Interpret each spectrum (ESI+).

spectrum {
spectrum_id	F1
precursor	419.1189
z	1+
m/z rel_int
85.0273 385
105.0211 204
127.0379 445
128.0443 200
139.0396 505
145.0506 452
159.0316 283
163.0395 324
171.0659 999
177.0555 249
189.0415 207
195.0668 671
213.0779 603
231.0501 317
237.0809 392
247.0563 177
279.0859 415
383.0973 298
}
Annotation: Likely formula C17H22O12 ([M+H]+, ion C17H23O12+). Likely class: Organooxygen compounds. Elutes at 1.4 min.
Candidates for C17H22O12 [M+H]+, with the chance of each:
- COc1cc(OC2OC(COC(=O)CC(=O)O)C(O)C(O)C2O)cc(OC)c1O (in silico), p=0.10
- COc1cc(OC2OC(COC(=O)CC(=O)O)C(O)C(O)C2O)cc(O)c1OC (in silico), p=0.03
- not listed, p=0.87

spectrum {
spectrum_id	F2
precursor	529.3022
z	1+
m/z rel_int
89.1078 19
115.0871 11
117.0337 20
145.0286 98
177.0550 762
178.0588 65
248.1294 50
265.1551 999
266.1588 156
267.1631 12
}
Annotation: Ion formula C28H41N4O6+; adduct and structure open. Likely class: Cinnamic acids and derivatives. Elutes at 1.5 min.

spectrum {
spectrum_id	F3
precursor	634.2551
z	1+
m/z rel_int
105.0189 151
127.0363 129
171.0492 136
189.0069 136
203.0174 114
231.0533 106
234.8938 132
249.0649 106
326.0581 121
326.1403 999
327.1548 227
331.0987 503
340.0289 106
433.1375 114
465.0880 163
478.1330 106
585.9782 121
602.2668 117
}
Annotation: Likely formula C12H20O9 ([2M+NH4]+, ion C24H44NO18+). Another ion of the same compound would help confirm this. Elutes at 1.4 min.

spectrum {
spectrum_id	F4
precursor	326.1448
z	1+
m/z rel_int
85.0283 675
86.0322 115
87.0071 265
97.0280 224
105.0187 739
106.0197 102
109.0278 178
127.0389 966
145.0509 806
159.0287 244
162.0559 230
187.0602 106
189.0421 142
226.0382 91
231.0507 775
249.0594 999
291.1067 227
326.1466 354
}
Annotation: Ion formula C12H24NO9+; adduct and structure open. Likely class: Organooxygen compounds. Elutes at 1.4 min.

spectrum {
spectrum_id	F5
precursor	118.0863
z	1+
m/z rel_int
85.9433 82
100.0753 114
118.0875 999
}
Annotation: Ion formula C5H12NO2+; adduct and structure open. Elutes at 0.9 min.

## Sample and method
Sample origin: Citrus sinensis
Mass spectrometer: maXis 4G
Preparation in this study: Plant tissue extracted with ethanol; LC-MS on a Bruker maXis 4G QTOF, samples run in plates.
Sample: genotype: rootstock: 897 (Cleo x Flying Dragon Trifoliate); hlb disease rating: 1; material: Budwood; health: Survivor; strain: Ruby Red
Dataset: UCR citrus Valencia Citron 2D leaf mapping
